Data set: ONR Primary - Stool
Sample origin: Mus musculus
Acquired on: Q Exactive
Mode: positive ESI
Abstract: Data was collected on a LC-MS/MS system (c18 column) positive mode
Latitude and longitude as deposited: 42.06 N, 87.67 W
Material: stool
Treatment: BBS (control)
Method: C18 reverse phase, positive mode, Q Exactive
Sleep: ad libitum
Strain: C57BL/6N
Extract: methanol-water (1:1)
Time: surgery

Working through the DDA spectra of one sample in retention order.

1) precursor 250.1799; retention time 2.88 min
> 250.1798 100 <C15H24NO2+ precursor>
> 150.1276 66 <C10H16N+ (C5H8O2 lost)>
> 101.0596 24 <C5H9O2+ (C10H15N lost)>
> 55.0547 13 <C4H7+ (C11H17NO2 lost)>
> 83.0491 7 <C5H7O+ (C10H17NO lost)>
> 151.1313 3
> 59.0496 3
> 233.1171 2
> 137.0457 1
> 107.0491 1
> 107.0853 1
> 204.1028 1
> 93.0700 1
> 119.0854 1
> 215.1067 1
> 109.0650 1
> 81.0697 1
> 189.0908 1
> 187.1114 1
> 161.0599 1
> 95.0852 1
> 71.0492 1
> 186.0911 1
Interpretation: Composition C15H24NO2+; not identified further.

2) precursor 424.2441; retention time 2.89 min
> 118.0861 100 <C5H12NO2+>
> 231.1701 51 <C11H23N2O3+ (C10H11NO3 lost)>
> 287.0543 50
> 100.0758 32 <C5H10NO+>
> 86.0965 14 <C5H12N+>
> 424.2409 13 <C21H34N3O6+ precursor>
> 70.0654 13 <C4H8N+>
> 128.0704 12 <C6H10NO2+>
> 259.1654 11 <C12H23N2O4+ (C9H11NO2 lost)>
> 299.0562 6
> 84.0809 5 <C5H10N+>
> 145.0967 4
> 166.0862 3
> 120.0807 3
> 110.0709 3
> 250.1303 3
> 122.0702 3
> 64.9909 3
> 101.0141 3
> 107.0483 2
Interpretation: Ion C21H34N3O6+, likely [M+H]+ of C21H33N3O6; structure open. Likely class: Carboxylic acids and derivatives.

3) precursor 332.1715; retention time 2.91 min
> 332.1705 100 <C16H22N5O3+ precursor>
> 314.1603 68 <C16H20N5O2+ (H2O lost)>
> 296.1498 15 <C16H18N5O+ (2 H2O lost)>
> 273.1892 14
> 133.0644 8 <C9H9O+ (C7H13N5O2 lost)>
> 315.1636 8
> 172.0615 8 <C8H6N5+ (C8H16O3 lost)>
> 208.1205 5
> 160.0616 3 <C7H6N5+ (C9H16O3 lost)>
> 272.1840 3
> 107.0851 2
> 105.0697 2
> 84.0807 2
> 121.1008 2
> 149.0596 2
> 314.2157 2
> 123.0445 2
> 137.0950 2
> 147.1166 2
> 107.0488 2
> 149.0953 2
> 86.0963 2
> 133.1010 2
> 95.0852 2
> 277.1960 2
> 93.0701 2
> 109.1010 2
> 70.0652 1
> 145.1017 1
> 157.1015 1
> 104.1068 1
> 107.0920 1
> 120.0808 1
> 55.0547 1
> 294.0022 1
> 119.0855 1
Interpretation: Level 4: C16H21N5O3 | [M+H]+.

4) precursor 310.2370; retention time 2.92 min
> 310.2368 100 <C18H32NO3+ precursor>
> 222.1488 4 <C13H20NO2+ (C5H12O lost)>
> 84.0808 3 <C5H10N+>
> 101.0596 3 <C5H9O2+>
> 292.1571 2
> 133.1011 2 <C10H13+ (C8H19NO3 lost)>
> 109.0646 1 <C7H9O+>
> 119.0855 1 <C9H11+ (C9H21NO3 lost)>
> 69.0700 1 <C5H9+>
> 67.0546 1 <C5H7+>
> 93.0696 1 <C7H9+>
> 100.0750 1 <C5H10NO+>
> 107.0854 1 <C8H11+>
> 135.1168 1 <C10H15+ (C8H17NO3 lost)>
> 265.0848 1
> 83.0492 1 <C5H7O+>
> 79.0544 1 <C6H7+>
> 81.0700 1 <C6H9+>
> 55.0547 1 <C4H7+>
> 137.0959 1 <C9H13O+ (C9H19NO2 lost)>
> 127.1077 1
> 292.1908 1
> 161.0962 1 <C11H13O+ (C7H19NO2 lost)>
> 121.1006 1 <C9H13+ (C9H19NO3 lost)>
> 111.0811 1 <C7H11O+ (C11H21NO2 lost)>
> 173.1318 1
> 198.0309 1
> 265.1575 1
> 70.0653 1 <C4H8N+>
> 83.0853 1 <C6H11+>
> 85.0645 1 <C5H9O+>
> 66.0281 1
Interpretation: Composition C18H32NO3+; not identified further.

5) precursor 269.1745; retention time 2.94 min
> 179.1064 100 <C11H15O2+ (C4H10O2 lost)>
> 135.0802 92 <C9H11O+ (C6H14O3 lost)>
> 233.1532 67 <C15H21O2+ (2 H2O lost)>
> 215.1426 42 <C15H19O+ (3 H2O lost)>
> 107.0854 41 <C8H11+ (C7H14O4 lost)>
> 191.1429 38 <C13H19O+ (C2H6O3 lost)>
> 81.0700 38 <C6H9+ (C9H16O4 lost)>
> 173.1322 38 <C13H17+ (C2H8O4 lost)>
> 95.0855 37 <C7H11+ (C8H14O4 lost)>
> 145.1009 36 <C11H13+ (C4H12O4 lost)>
> 109.1010 35 <C8H13+ (C7H12O4 lost)>
> 187.1479 34 <C14H19+ (CH6O4 lost)>
> 119.0854 30 <C9H11+ (C6H14O4 lost)>
> 93.0700 27 <C7H9+ (C8H16O4 lost)>
> 151.1116 27 <C10H15O+ (C5H10O3 lost)>
> 123.0804 26 <C8H11O+ (C7H14O3 lost)>
> 149.0962 25 <C10H13O+ (C5H12O3 lost)>
> 189.1272 25 <C13H17O+ (C2H8O3 lost)>
> 175.1109 23 <C12H15O+ (C3H10O3 lost)>
> 251.1647 23 <C15H23O3+ (H2O lost)>
> 205.1580 23 <C14H21O+ (CH2O2 + H2O lost)>
> 147.1166 22 <C11H15+ (C4H10O4 lost)>
> 159.0804 21
> 159.1165 21 <C12H15+ (C3H10O4 lost)>
> 163.1474 19 <C12H19+ (C3H6O4 lost)>
> 161.0960 19
> 121.1013 18 <C9H13+ (C6H12O4 lost)>
> 69.0702 17 <C5H9+>
> 83.0856 16 <C6H11+ (C9H14O4 lost)>
> 121.0648 16 <C8H9O+ (C7H16O3 lost)>
> 175.1482 15 <C13H19+ (C2H6O4 lost)>
> 131.0859 14 <C10H11+ (C5H14O4 lost)>
> 111.0805 14 <C7H11O+ (C8H14O3 lost)>
> 171.1170 14 <C13H15+ (C2H10O4 lost)>
> 105.0698 14 <C8H9+ (C7H16O4 lost)>
> 163.1118 14 <C11H15O+ (C4H10O3 lost)>
Interpretation: Ion C15H25O4+, likely [M+H]+ of C15H24O4; structure open.

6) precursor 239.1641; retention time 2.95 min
> 179.1063 100 <C11H15O2+ (C3H8O lost)>
> 193.1585 68 <C13H21O+ (CH2O2 lost)>
> 123.0805 53 <C8H11O+ (C6H12O2 lost)>
> 175.1478 42 <C13H19+ (CH2O2 + H2O lost)>
> 69.0337 35 <C4H5O+ (C10H18O2 lost)>
> 164.0714 31
> 221.1548 29
> 119.0860 27 <C9H11+ (C5H12O3 lost)>
> 95.0859 23 <C7H11+ (C7H12O3 lost)>
> 133.1010 19 <C10H13+ (C4H10O3 lost)>
> 107.0862 12 <C8H11+ (C6H12O3 lost)>
> 84.0813 11
> 97.0649 10 <C6H9O+ (C8H14O2 lost)>
> 81.0701 10 <C6H9+ (C8H14O3 lost)>
> 161.1330 10 <C12H17+ (C2H6O3 lost)>
> 194.1175 9
> 105.0700 9 <C8H9+ (C6H14O3 lost)>
> 93.0700 9 <C7H9+ (C7H14O3 lost)>
> 120.0811 9
> 69.0705 9 <C5H9+ (C9H14O3 lost)>
> 137.0968 9 <C9H13O+ (C5H10O2 lost)>
> 203.1443 7
> 212.0752 7
> 109.1015 7 <C8H13+ (C6H10O3 lost)>
> 159.1182 6
> 125.0964 6 <C8H13O+ (C6H10O2 lost)>
> 91.0546 6 <C7H7+ (C7H16O3 lost)>
> 97.1015 6 <C7H13+ (C7H10O3 lost)>
> 99.0809 6 <C6H11O+ (C8H12O2 lost)>
> 67.0546 6 <C5H7+ (C9H16O3 lost)>
> 123.1170 5 <C9H15+ (C5H8O3 lost)>
> 137.0595 5 <C8H9O2+ (C6H14O lost)>
> 199.0652 5
> 55.0549 5 <C4H7+ (C10H16O3 lost)>
Interpretation: Best formula C14H22O3 as [M+H]+; not identified further.

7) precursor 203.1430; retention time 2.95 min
> 159.1167 100 <C12H15+ (C2H4O lost)>
> 119.0854 52 <C9H11+ (C5H8O lost)>
> 203.1429 34 <C14H19O+ precursor>
> 185.1322 7 <C14H17+ (H2O lost)>
> 160.1200 5
> 157.1012 4 <C12H13+ (C2H6O lost)>
> 133.0647 4 <C9H9O+ (C5H10 lost)>
> 145.1011 3
> 105.0698 2
> 133.1010 2
> 175.1477 2
> 120.0887 2
> 144.0934 2
> 143.0851 2
> 131.0855 1
> 69.0702 1
> 170.1090 1
Interpretation: Composition C14H19O+; not identified further.

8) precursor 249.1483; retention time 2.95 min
> 231.1378 100 <C15H19O2+ (H2O lost)>
> 189.1271 98 <C13H17O+ (C2H4O2 lost)>
> 249.1477 81 <C15H21O3+ precursor>
> 203.1427 63 <C14H19O+ (CH2O2 lost)>
> 107.0854 32 <C8H11+ (C7H10O3 lost)>
> 145.1009 32 <C11H13+ (C4H8O3 lost)>
> 105.0698 28 <C8H9+ (C7H12O3 lost)>
> 185.1323 28 <C14H17+ (CH2O2 + H2O lost)>
> 119.0855 24 <C9H11+ (C6H10O3 lost)>
> 163.1117 23 <C11H15O+ (C4H6O2 lost)>
> 161.1324 23 <C12H17+ (C3H4O3 lost)>
> 221.1534 22 <C14H21O2+ (CO lost)>
> 131.0856 15 <C10H11+ (C5H10O3 lost)>
> 95.0854 15 <C7H11+ (C8H10O3 lost)>
> 187.1480 14 <C14H19+ (CH2O3 lost)>
> 143.0855 13 <C11H11+ (C4H10O3 lost)>
> 81.0699 10 <C6H9+ (C9H12O3 lost)>
> 175.1482 10 <C13H19+ (C2H2O3 lost)>
> 149.0960 10 <C10H13O+ (C5H8O2 lost)>
> 205.1582 9 <C14H21O+ (CO2 lost)>
> 161.0955 9 <C11H13O+ (C4H8O2 lost)>
> 165.0905 8 <C10H13O2+ (C5H8O lost)>
> 113.0961 8 <C7H13O+ (C8H8O2 lost)>
> 159.1165 8 <C12H15+ (C3H6O3 lost)>
> 150.1274 8
> 147.0800 7 <C10H11O+ (C5H10O2 lost)>
> 133.1007 6 <C10H13+ (C5H8O3 lost)>
> 93.0697 6 <C7H9+ (C8H12O3 lost)>
> 232.1401 6
> 157.1008 6 <C12H13+ (C3H8O3 lost)>
> 190.1306 6
> 69.0702 6 <C5H9+ (C10H12O3 lost)>
> 133.0645 6 <C9H9O+ (C6H12O2 lost)>
> 171.1166 6 <C13H15+ (C2H6O3 lost)>
> 185.0483 6
> 125.0593 6 <C7H9O2+ (C8H12O lost)>
Interpretation: Composition C15H21O3+; not identified further.

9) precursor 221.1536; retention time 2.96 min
> 161.1324 100 <C12H17+ (C2H4O2 lost)>
> 119.0855 38 <C9H11+ (C5H10O2 lost)>
> 221.1534 34 <C14H21O2+ precursor>
> 175.1479 31 <C13H19+ (CH2O2 lost)>
> 133.1009 26 <C10H13+ (C4H8O2 lost)>
> 121.1010 25 <C9H13+ (C5H8O2 lost)>
> 105.0699 24 <C8H9+ (C6H12O2 lost)>
> 203.1429 24 <C14H19O+ (H2O lost)>
> 159.1166 21 <C12H15+ (C2H6O2 lost)>
> 93.0698 19 <C7H9+ (C7H12O2 lost)>
> 185.1322 18 <C14H17+ (2 H2O lost)>
> 107.0854 15 <C8H11+ (C6H10O2 lost)>
> 147.1166 13 <C11H15+ (C3H6O2 lost)>
> 95.0855 11 <C7H11+ (C7H10O2 lost)>
> 81.0701 10 <C6H9+ (C8H12O2 lost)>
> 69.0701 7 <C5H9+ (C9H12O2 lost)>
> 179.1062 6 <C11H15O2+ (C3H6 lost)>
> 123.0803 6 <C8H11O+ (C6H10O lost)>
> 71.0494 6 <C4H7O+ (C10H14O lost)>
> 69.0337 6 <C4H5O+ (C10H16O lost)>
> 157.1014 6 <C12H13+ (C2H8O2 lost)>
> 91.0543 5 <C7H7+ (C7H14O2 lost)>
> 73.0651 5 <C4H9O+ (C10H12O lost)>
> 143.0856 5 <C11H11+ (C3H10O2 lost)>
> 85.0649 4 <C5H9O+ (C9H12O lost)>
> 162.1361 4
> 97.0648 4
> 55.0547 4
> 79.0544 3
> 133.0648 3
> 161.0956 3
> 175.0284 3
> 113.0595 3
> 109.0648 3
> 165.0912 3
> 67.0547 3
Interpretation: Composition C14H21O2+; not identified further. May be an in-source fragment of 6.

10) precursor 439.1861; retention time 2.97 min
> 201.0543 100 <C12H9O3+>
> 439.1859 72 <C24H27N2O6+ precursor>
> 256.0600 68 <C14H10NO4+ (C10H17NO2 lost)>
> 323.0910 49 <C19H15O5+ (C5H12N2O lost)>
> 72.0810 41 <C4H10N+>
> 422.1593 39 <C24H24NO6+ (NH3 lost)>
> 298.1066 23 <C17H16NO4+ (C7H11NO2 lost)>
> 147.0440 13 <C9H7O2+>
> 204.1018 10 <C12H14NO2+>
> 291.0652 8 <C18H11O4+ (C6H16N2O2 lost)>
> 202.0580 6
> 315.1333 5 <C17H19N2O4+ (C7H8O2 lost)>
> 423.1619 5
> 292.2008 5
> 257.0639 4
> 324.0944 4
> 296.1035 3
> 70.0654 2
> 169.0966 2
> 294.2173 2
> 110.0236 2
> 98.0597 1
> 84.0807 1
> 244.0592 1
> 299.1104 1
> 148.0475 1
> 265.0856 1
> 437.0628 1
> 205.1045 1
> 309.1089 1
> 311.2934 1
> 394.1641 1
> 203.1182 1
Interpretation: Ion formula probably C24H27N2O6+.

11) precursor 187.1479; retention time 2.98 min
> 187.1480 100 <C14H19+ precursor>
> 145.1011 98 <C11H13+ (C3H6 lost)>
> 131.0854 73 <C10H11+ (C4H8 lost)>
> 105.0698 13 <C8H9+ (C6H10 lost)>
> 57.0703 9 <C4H9+ (C10H10 lost)>
> 88.0216 7
> 119.0855 6 <C9H11+ (C5H8 lost)>
> 95.0854 6 <C7H11+ (C7H8 lost)>
> 146.1047 6
> 159.1169 5 <C12H15+ (C2H4 lost)>
> 146.0604 5
> 152.0309 5
> 117.0699 4 <C9H9+ (C5H10 lost)>
> 91.0541 4 <C7H7+ (C7H12 lost)>
> 169.1010 4
> 70.0652 4
> 126.0915 2
> 159.0805 2
> 132.0890 2
> 143.0853 2
> 141.0696 2
> 145.0645 2
> 69.0701 2
> 81.0699 2
> 83.0855 2
> 143.0251 1
> 118.0649 1
> 56.9652 1
> 93.0701 1
> 158.1086 1
> 79.0548 1
> 129.0701 1
> 134.0207 1
> 184.0751 1
Interpretation: Composition C14H19+; not identified further.

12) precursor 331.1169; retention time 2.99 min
> 149.0596 100 <C9H9O2+ (C9H10O4 lost)>
> 123.0438 16 <C7H7O2+>
> 313.1060 15 <C18H17O5+ (H2O lost)>
> 295.0953 13 <C18H15O4+ (2 H2O lost)>
> 165.0546 11 <C9H9O3+ (C9H10O3 lost)>
> 161.0598 5 <C10H9O2+ (C8H10O4 lost)>
> 150.0628 5
> 331.1179 4 <C18H19O6+ precursor>
> 121.0645 3
> 280.0729 2
> 81.0699 2
> 314.1073 2
> 225.0913 2
> 294.2415 2
> 277.0840 2
> 313.2137 1
> 86.0965 1
> 93.0697 1
> 312.2522 1
Interpretation: Ion C18H19O6+, likely [M+H]+ of C18H18O6; structure open. Likely class: Furanoid lignans.
Candidates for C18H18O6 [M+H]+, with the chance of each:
- 3,4-bis[(3,4-dihydroxyphenyl)methyl]oxolan-2-one, O=C1OCC(Cc2ccc(O)c(O)c2)C1Cc1ccc(O)c(O)c1, p=0.13
- O=C1OCC(Cc2cc(O)cc(O)c2)C1Cc1cc(O)cc(O)c1 (in silico), p=0.06
- something else, p=0.81
